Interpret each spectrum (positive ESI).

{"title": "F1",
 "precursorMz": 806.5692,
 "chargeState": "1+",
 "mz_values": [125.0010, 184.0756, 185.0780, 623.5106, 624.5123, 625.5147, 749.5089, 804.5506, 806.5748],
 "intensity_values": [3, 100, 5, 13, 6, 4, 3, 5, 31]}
PC 38:6, C46H80NO8P, [M+H]+; phosphatidylcholine by its class-specific fragments. Observed at 712 s.
Annotated peaks: 806.5748 precursor | 623.5106 C41H67O4+ (loss of C5H14NO4P)

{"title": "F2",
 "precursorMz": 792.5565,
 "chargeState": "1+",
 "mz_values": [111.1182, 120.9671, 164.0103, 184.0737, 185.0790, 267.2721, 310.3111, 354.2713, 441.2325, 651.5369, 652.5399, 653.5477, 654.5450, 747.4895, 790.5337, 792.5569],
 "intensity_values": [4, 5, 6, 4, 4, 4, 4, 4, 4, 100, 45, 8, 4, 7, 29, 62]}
Level 3: PE 40:6 | C45H78NO8P | [M+H]+. Observed at 798 s.
Annotated peaks: 792.5569 precursor | 310.3111 C20H40NO+

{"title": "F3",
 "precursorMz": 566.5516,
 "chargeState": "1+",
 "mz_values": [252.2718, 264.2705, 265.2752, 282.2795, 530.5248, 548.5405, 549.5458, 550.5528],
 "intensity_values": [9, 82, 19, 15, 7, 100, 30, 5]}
Level 3: Cer 18:1;O2/18:0 | C36H71NO3 | [M+H]+. Observed at 783 s.
Annotated peaks: 548.5405 C36H70NO2+ (loss of H2O) | 282.2795 C18H36NO+ | 264.2705 C18H34N+ | 252.2718 C17H34N+

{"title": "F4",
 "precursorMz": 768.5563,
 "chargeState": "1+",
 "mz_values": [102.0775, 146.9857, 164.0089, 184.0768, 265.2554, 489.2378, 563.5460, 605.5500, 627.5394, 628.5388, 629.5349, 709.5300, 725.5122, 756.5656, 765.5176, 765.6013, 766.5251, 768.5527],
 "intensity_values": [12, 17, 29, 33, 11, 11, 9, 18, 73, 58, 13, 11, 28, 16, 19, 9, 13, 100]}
Ion formula C43H79NO8P+; adduct and structure open. Observed at 808 s.
Annotated peaks: 768.5527 precursor | 725.5122 C41H74O8P+ (loss of C2H5N) | 627.5394 C41H71O4+ (loss of C2H8NO4P) | 265.2554 C18H33O+ | 184.0768 C12H10NO+ | 146.9857 C4H4O4P+

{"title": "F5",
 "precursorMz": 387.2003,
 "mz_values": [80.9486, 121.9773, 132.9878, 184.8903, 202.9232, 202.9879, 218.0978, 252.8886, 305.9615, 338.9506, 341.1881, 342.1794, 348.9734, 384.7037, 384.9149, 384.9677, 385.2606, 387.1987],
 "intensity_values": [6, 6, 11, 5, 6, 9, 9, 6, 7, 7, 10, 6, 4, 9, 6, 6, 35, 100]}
No confident match or formula. Observed at 812 s.

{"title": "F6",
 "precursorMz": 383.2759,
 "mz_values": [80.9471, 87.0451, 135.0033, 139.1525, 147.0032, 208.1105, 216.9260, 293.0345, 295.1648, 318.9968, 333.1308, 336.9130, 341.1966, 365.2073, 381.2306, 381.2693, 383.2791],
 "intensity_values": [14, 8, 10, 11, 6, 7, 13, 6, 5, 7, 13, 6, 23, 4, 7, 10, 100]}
Unknown. Observed at 821 s.

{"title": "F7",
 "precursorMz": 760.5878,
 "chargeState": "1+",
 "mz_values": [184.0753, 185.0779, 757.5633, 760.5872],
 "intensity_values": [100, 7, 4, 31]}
Fragments are those of a phosphatidylcholine. Mass fits PC 34:1, C42H82NO8P, as [M+H]+. Only the total of carbons and double bonds is known. Observed at 873 s.
Annotated peaks: 760.5872 precursor | 184.0753 C5H15NO4P+

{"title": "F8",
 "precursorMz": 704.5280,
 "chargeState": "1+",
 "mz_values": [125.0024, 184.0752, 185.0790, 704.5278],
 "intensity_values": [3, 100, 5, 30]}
Level 3: PC 30:1 | C38H74NO8P | [M+H]+. Sum composition; the individual chains are not resolved. Observed at 682 s.
Annotated peaks: 704.5278 precursor | 184.0752 C5H15NO4P+

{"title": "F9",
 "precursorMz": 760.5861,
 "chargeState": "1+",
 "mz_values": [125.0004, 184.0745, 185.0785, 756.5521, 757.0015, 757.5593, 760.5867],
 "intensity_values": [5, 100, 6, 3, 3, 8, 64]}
[M+H]+ of PC 34:1, C42H82NO8P (rule-based lipid annotation). Sum composition; the individual chains are not resolved. Observed at 794 s.
Annotated peaks: 760.5867 precursor | 184.0745 C5H15NO4P+ | 125.0004 C2H6O4P+

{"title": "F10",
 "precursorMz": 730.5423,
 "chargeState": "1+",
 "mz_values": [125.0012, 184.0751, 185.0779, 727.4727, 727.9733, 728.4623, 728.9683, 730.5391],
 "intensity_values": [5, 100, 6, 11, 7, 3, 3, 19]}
Lipid: PC 32:2 (C40H76NO8P, [M+H]+). Observed at 769 s.
Annotated peaks: 730.5391 precursor | 184.0751 C5H15NO4P+ | 125.0012 C2H6O4P+

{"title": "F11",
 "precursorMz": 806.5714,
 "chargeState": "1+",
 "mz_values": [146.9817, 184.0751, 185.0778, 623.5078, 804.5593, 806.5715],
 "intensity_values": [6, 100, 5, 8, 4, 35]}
Ion C46H81NO8P+, likely [M+H]+ of C46H80NO8P; structure open. Observed at 721 s.
Annotated peaks: 806.5715 precursor | 184.0751 C5H15NO4P+

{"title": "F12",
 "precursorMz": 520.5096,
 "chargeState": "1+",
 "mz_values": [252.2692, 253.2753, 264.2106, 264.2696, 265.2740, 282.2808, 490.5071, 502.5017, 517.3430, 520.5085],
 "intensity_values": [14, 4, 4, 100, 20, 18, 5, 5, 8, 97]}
Ion formula C34H66NO2+; adduct and structure open. Observed at 724 s.
Annotated peaks: 520.5085 precursor | 502.5017 C34H64NO+ (loss of H2O) | 282.2808 C18H36NO+ | 264.2696 C18H34N+ | 252.2692 C17H34N+

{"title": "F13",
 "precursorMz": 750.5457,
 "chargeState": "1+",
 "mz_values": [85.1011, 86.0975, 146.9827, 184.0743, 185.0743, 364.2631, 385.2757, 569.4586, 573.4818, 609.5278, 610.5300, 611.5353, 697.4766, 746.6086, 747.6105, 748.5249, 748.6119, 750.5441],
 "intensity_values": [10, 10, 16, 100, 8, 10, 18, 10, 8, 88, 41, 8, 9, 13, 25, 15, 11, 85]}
Ion formula C43H77NO7P+; adduct and structure open. Observed at 692 s.
Annotated peaks: 750.5441 precursor | 609.5278 C41H69O3+ (loss of C2H8NO4P) | 184.0743 C5H15NO4P+ | 86.0975 C5H12N+ | 85.1011 C6H13+

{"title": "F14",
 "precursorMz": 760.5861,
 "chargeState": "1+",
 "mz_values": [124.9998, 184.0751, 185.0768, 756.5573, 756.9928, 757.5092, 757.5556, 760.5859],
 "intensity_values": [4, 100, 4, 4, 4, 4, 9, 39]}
Lipid: PC 34:1 (C42H82NO8P, [M+H]+). Sum composition; the individual chains are not resolved. Observed at 826 s.
Annotated peaks: 760.5859 precursor | 184.0751 C5H15NO4P+

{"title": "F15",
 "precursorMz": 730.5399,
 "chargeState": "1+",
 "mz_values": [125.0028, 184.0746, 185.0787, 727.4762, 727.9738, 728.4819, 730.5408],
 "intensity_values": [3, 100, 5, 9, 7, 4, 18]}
phosphatidylcholine; PC 32:2; C40H76NO8P; [M+H]+. Only the total of carbons and double bonds is known. Observed at 767 s.
Annotated peaks: 730.5408 precursor | 184.0746 C5H15NO4P+

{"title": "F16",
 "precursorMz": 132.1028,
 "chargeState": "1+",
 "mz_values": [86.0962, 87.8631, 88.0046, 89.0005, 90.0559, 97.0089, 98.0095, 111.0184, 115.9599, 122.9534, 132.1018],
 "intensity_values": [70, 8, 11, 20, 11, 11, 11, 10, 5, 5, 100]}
Ion C6H14NO2+, likely [M+H]+ of C6H13NO2; structure open. Class: Carboxylic acids and derivatives. Observed at 725 s.
Ranked candidates for C6H13NO2 [M+H]+: Leucine, CC(C)CC(N)C(=O)O: 6% | Isoleucine, CCC(C)C(N)C(=O)O: 6% | Norleucine, CCCCC(N)C(=O)O: 4% | something else: 84%
Annotated peaks: 132.1018 precursor | 90.0559 C3H8NO2+ (loss of C3H6) | 86.0962 C5H12N+ (loss of CH2O2)

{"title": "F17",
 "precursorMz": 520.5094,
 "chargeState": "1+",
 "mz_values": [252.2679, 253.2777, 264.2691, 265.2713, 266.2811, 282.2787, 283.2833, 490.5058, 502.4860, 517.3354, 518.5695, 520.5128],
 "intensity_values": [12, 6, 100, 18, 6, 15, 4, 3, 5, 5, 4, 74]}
[M+H-H2O]+ of Cer 18:1;O2/16:0, C34H67NO3 (rule-based lipid annotation). Observed at 727 s.
Annotated peaks: 520.5128 precursor | 282.2787 C18H36NO+ | 264.2691 C18H34N+

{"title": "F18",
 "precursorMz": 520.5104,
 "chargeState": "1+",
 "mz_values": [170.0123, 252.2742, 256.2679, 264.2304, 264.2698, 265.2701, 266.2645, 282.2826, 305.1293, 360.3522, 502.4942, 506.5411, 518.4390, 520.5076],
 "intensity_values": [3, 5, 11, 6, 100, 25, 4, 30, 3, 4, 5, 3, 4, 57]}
Lipid: Cer 18:1;O2/16:0 (C34H67NO3, [M+H-H2O]+). Observed at 728 s.
Annotated peaks: 520.5076 precursor | 282.2826 C18H36NO+ | 264.2698 C18H34N+

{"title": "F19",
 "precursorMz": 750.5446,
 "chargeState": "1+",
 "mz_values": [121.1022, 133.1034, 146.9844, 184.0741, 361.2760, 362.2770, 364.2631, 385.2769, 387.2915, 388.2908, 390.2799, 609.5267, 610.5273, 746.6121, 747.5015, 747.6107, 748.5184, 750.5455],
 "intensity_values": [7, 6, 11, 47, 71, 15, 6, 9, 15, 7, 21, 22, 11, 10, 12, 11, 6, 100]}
Ion formula C43H77NO7P+; adduct and structure open. Class: Glycerophospholipids. Observed at 709 s.
Annotated peaks: 750.5455 precursor | 387.2915 C25H39O3+ | 361.2760 C23H37O3+ | 184.0741 C5H15NO4P+ | 146.9844 C4H4O4P+ | 133.1034 C10H13+ | 121.1022 C9H13+

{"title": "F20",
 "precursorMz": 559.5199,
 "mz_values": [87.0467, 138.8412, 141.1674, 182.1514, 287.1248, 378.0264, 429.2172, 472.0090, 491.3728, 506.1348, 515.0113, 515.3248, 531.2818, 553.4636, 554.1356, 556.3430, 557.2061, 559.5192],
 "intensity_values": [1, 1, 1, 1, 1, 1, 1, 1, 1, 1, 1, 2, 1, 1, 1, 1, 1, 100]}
No confident match or formula. Observed at 792 s.

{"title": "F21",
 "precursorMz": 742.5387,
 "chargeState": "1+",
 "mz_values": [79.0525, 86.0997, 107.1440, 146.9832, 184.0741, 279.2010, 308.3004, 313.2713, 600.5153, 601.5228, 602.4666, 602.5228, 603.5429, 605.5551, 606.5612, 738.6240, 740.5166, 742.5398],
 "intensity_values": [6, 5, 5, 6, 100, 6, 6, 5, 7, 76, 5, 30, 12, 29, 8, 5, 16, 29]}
Ion formula C41H77NO8P+; adduct and structure open. Observed at 719 s.
Annotated peaks: 742.5398 precursor | 605.5551 C39H73O4+ (loss of C2H4NO4P) | 603.5429 C39H71O4+ (loss of C2H6NO4P) | 601.5228 C39H69O4+ (loss of C2H8NO4P) | 600.5153 C35H71NO4P+ (loss of C6H6O4) | 184.0741 C5H15NO4P+

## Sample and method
Organism: Mus musculus
Mass spectrometer: Bruker impact HD (Q-TOF)
Preparation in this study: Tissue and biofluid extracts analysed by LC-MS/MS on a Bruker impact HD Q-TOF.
Run details: treatment: saline (vehicle control); material: fetal brain; time: embryonic day 17.5
Project: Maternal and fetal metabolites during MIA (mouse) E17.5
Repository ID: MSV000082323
